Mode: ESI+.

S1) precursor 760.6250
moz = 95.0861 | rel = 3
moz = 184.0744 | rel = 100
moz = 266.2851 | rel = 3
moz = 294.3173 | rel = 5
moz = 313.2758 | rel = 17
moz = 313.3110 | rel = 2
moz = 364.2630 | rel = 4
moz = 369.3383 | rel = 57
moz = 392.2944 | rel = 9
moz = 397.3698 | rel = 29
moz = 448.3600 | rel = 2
Level 3: PC O-35:1 | C43H86NO7P | [M+H]+. Only the total of carbons and double bonds is known. Eluted at 25.0 min.
Peaks:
184.0744 C5H15NO4P+
294.3173 C20H40N+
313.2758 C19H37O3+
364.2630 C18H39NO4P+
369.3383 C23H45O3+
392.2944 C20H43NO4P+
397.3698 C25H49O3+

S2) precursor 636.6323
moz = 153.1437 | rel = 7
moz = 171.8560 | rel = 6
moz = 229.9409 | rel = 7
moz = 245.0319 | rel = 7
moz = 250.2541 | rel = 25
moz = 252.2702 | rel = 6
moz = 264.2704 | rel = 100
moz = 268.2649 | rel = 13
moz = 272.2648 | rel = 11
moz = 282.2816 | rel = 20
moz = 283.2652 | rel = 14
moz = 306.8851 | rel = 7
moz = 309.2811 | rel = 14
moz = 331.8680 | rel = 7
ceramide; Cer 18:1;O2/23:0; C41H81NO3; [M+H]+. Eluted at 25.1 min.
Peaks:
250.2541 C17H32N+
252.2702 C17H34N+
264.2704 C18H34N+
268.2649 C17H34NO+
282.2816 C18H36NO+
283.2652 C18H35O2+
309.2811 C20H37O2+

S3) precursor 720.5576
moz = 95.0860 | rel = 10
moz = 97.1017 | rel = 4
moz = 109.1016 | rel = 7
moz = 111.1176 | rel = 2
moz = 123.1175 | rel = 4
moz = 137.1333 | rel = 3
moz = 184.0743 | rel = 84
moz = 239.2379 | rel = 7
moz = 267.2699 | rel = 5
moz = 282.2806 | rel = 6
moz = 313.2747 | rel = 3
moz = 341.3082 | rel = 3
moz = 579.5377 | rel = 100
Composition C39H79NO8P+; not identified further. Likely class: Glycerophospholipids. (p = 1.00). Eluted at 22.4 min.
Peaks:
95.0860 C7H11+
109.1016 C8H13+
123.1175 C9H15+
184.0743 C5H15NO4P+
239.2379 C16H31O+
267.2699 C18H35O+
282.2806 C18H36NO+
579.5377 C37H71O4+ (C2H8NO4P lost)

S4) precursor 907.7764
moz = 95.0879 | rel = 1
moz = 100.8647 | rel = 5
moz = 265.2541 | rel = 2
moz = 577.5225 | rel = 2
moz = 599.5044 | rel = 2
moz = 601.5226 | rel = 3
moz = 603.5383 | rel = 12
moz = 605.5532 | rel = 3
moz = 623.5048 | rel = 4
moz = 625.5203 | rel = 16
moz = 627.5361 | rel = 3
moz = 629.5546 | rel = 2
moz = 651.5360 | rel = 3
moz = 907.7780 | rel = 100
Likely formula C57H104O6 ([M+Na]+, ion C57H104NaO6+). Likely class: Glycerolipids. (p = 0.94). Eluted at 28.4 min.
Peaks:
265.2541 C18H33O+
577.5225 C37H69O4+
599.5044 C37H68NaO4+
601.5226 C39H69O4+
603.5383 C39H71O4+
623.5048 C39H68NaO4+
625.5203 C39H70NaO4+
627.5361 C39H72NaO4+
629.5546 C41H73O4+
651.5360 C41H72NaO4+
907.7780 C57H104NaO6+ (precursor)

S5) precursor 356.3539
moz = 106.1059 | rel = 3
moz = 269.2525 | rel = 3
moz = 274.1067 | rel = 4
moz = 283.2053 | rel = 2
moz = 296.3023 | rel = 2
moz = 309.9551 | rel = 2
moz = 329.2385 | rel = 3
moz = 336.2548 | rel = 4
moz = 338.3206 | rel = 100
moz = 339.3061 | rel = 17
Composition C22H46NO2+; not identified further. (p = 0.95). Eluted at 30.3 min.

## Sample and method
Organism or sample type: Homo sapiens
Instrument: LTQ Orbitrap Velos
This injection: treatment: viral protein E plasmid; time: 48 h; strain: HEK293T; material: cells
Data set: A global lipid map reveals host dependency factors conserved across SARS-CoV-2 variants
